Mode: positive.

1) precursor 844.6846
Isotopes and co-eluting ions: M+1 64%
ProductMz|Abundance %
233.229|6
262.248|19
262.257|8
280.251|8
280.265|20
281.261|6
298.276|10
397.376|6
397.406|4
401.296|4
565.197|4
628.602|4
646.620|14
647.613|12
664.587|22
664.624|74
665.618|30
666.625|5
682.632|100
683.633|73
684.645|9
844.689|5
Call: Ion C48H94NO10+, likely [M+H]+ of C48H93NO10; structure open. Class: Sphingolipids. Estimated probability 0.94. Retention 6.4 min. Collision energy 20.
Annotated peaks: 397.406: C26H53O2+; 647.613: C46H79O+; 664.587: C41H78NO5+; 664.624: C42H82NO4+; 682.632: C42H84NO5+; 683.633: C46H83O3+; 844.689: C48H94NO10+ precursor

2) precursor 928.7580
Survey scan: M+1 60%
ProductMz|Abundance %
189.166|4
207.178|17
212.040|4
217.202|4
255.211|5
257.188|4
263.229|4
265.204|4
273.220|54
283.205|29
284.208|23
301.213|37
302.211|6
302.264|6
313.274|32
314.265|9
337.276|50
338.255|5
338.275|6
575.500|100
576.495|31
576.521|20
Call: The ion is C57H102NO8+. Class: Glycerolipids. Estimated probability 0.95. Retention 6.5 min. Collision energy 20.
Annotated peaks: 255.211: C19H27+; 273.220: C19H29O+; 283.205: C20H27O+; 302.211: C19H28NO2+; 313.274: C19H37O3+; 337.276: C24H35N+•; 338.255: C16H36NO6+; 575.500: C37H67O4+; 576.521: C33H70NO6+

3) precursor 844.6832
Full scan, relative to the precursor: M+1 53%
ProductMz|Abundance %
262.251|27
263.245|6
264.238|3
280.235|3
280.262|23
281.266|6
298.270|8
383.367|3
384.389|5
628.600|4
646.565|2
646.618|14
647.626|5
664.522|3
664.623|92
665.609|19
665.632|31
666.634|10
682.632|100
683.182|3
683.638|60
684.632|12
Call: Ion C48H94NO10+, likely [M+H]+ of C48H93NO10; structure open. Class: Sphingolipids. Estimated probability 0.97. Retention 6.5 min. Collision energy 20.
Annotated peaks: 280.262: C18H34NO+; 664.623: C42H82NO4+; 665.609: C42H81O5+; 682.632: C42H84NO5+; 684.632: C45H82NO3+

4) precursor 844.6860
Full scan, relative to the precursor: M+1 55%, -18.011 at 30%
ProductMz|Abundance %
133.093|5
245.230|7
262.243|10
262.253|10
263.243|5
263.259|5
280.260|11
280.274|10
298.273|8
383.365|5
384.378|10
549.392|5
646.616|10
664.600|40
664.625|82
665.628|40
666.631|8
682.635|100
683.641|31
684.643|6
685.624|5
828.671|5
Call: Ion C48H94NO10+, likely [M+H]+ of C48H93NO10; structure open. Class: Sphingolipids. Estimated probability 0.94. Retention 6.5 min. Collision energy 20.
Annotated peaks: 262.253: C18H32N+; 298.273: C18H36NO2+; 646.616: C42H80NO3+; 664.625: C42H82NO4+; 682.635: C42H84NO5+

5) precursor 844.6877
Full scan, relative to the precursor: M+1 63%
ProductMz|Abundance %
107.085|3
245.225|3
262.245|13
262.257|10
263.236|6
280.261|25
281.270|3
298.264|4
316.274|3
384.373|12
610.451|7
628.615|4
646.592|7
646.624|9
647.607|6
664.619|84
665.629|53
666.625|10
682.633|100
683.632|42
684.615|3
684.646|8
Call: Ion C48H94NO10+, likely [M+H]+ of C48H93NO10; structure open. Class: Sphingolipids. Estimated probability 0.95. Retention 6.4 min. Collision energy 20.
Annotated peaks: 263.236: C18H31O+; 384.373: C28H48+•; 610.451: C31H64NO10+; 664.619: C46H80O2+•; 682.633: C42H84NO5+; 683.632: C46H83O3+

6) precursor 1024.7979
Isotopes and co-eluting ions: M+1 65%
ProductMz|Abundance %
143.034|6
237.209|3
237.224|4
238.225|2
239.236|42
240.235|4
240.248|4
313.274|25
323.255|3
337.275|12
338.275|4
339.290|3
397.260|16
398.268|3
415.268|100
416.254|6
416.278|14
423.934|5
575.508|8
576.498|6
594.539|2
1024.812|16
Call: Ion C59H110NO12+, likely [M+NH4]+ of C59H106O12; structure open. Class: Organooxygen compounds. Estimated probability 0.94. Retention 6.5 min. Collision energy 20.
Structure candidates for C59H106O12 [M+NH4]+, most likely first: CCCCCC=CCC=CCCCCCCCC(=O)OCC(COC1OC(C(=O)O)C(O)C(O)C1OC(=O)CCCCCCCCCCCCCCC)OC(=O)CCCCCCCCCCCCCCC 50%; CCCCCC=CCC=CCCCCCCCC(=O)OC(COC(=O)CCCCCCCCCCCCCCC)COC1OC(C(=O)O)C(O)C(O)C1OC(=O)CCCCCCCCCCCCCCC (in silico) 3%; other 47%
Annotated peaks: 143.034: C6H7O4+; 313.274: C19H37O3+; 337.275: C21H37O3+; 397.260: C22H37O6+; 415.268: C22H39O7+; 576.498: C36H66NO4+; 1024.812: C59H110NO12+ precursor

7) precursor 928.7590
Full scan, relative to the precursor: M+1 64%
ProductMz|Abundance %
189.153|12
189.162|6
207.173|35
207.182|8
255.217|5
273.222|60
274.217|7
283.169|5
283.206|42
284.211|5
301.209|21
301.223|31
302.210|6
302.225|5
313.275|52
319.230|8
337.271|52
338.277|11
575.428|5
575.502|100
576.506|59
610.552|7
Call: The ion is C57H102NO8+. Class: Glycerolipids. Estimated probability 0.95. Retention 6.4 min. Collision energy 20.
Annotated peaks: 273.222: C19H29O+; 274.217: C18H28NO+; 283.169: C19H23O2+; 283.206: C20H27O+; 313.275: C19H37O3+; 575.428: C35H59O6+; 575.502: C37H67O4+

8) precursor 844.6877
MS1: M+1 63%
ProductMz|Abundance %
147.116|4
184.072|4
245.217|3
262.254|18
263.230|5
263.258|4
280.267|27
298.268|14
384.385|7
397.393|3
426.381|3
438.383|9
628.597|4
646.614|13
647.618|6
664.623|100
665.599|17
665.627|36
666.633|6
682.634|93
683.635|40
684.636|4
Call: Ion C48H94NO10+, likely [M+H]+ of C48H93NO10; structure open. Class: Sphingolipids. Estimated probability 0.95. Retention 6.4 min. Collision energy 20.
Annotated peaks: 262.254: C18H32N+; 384.385: C24H50NO2+; 646.614: C42H80NO3+; 664.623: C42H82NO4+; 682.634: C42H84NO5+

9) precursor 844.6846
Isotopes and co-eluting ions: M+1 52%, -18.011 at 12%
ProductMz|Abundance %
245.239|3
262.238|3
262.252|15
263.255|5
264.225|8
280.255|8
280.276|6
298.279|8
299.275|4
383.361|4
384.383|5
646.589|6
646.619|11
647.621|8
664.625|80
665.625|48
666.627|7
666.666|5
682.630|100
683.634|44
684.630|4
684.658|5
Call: Ion C48H94NO10+, likely [M+H]+ of C48H93NO10; structure open. Estimated probability 0.94. Retention 6.5 min. Collision energy 20.
Annotated peaks: 262.252: C18H32N+; 384.383: C24H50NO2+; 664.625: C42H82NO4+; 665.625: C46H81O2+; 682.630: C46H82O3+•; 684.630: C45H82NO3+

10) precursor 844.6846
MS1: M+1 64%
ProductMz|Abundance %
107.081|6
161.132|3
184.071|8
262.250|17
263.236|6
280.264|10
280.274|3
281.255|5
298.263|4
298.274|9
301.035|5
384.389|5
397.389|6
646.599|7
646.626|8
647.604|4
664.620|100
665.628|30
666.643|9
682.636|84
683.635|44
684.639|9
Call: Ion C48H94NO10+, likely [M+H]+ of C48H93NO10; structure open. Class: Sphingolipids. Estimated probability 0.95. Retention 6.4 min. Collision energy 20.
Annotated peaks: 263.236: C18H31O+; 280.264: C18H34NO+; 298.274: C18H36NO2+; 646.599: C38H80NO6+; 664.620: C42H82NO4+; 666.643: C42H84NO4+; 682.636: C42H84NO5+; 683.635: C46H83O3+

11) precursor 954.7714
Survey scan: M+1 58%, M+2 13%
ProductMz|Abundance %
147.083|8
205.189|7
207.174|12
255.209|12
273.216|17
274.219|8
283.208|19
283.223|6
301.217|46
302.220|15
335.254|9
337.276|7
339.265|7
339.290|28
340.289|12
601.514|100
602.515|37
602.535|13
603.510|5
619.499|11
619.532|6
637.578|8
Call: The ion is best explained as C59H104NO8+. Retention 6.5 min. Collision energy 20.
Annotated peaks: 207.174: C14H23O+; 255.209: C19H27+; 301.217: C20H29O2+; 339.290: C21H39O3+; 602.515: C38H68NO4+; 602.535: C35H72NO6+; 637.578: C40H77O5+

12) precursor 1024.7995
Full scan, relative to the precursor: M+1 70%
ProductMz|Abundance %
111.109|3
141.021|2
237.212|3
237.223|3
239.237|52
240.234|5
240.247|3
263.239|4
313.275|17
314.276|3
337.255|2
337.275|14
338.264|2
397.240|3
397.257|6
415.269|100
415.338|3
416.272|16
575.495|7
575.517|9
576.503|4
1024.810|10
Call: Ion C59H110NO12+, likely [M+NH4]+ of C59H106O12; structure open. Class: Organooxygen compounds. Estimated probability 0.93. Retention 6.5 min. Collision energy 20.
Structure candidates for C59H106O12 [M+NH4]+, most likely first: CCCCCC=CCC=CCCCCCCCC(=O)OCC(COC1OC(C(=O)O)C(O)C(O)C1OC(=O)CCCCCCCCCCCCCCC)OC(=O)CCCCCCCCCCCCCCC 30%; other 70%
Annotated peaks: 239.237: C16H31O+; 313.275: C19H37O3+; 337.275: C21H37O3+; 397.257: C22H37O6+; 415.269: C22H39O7+; 1024.810: C59H110NO12+ precursor

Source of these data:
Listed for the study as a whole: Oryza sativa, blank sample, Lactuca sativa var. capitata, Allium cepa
Instrument: Waters Xevo G2 Q-Tof
Run details: tissue: spike inflorescence; organism: Zingiber mioga
Project: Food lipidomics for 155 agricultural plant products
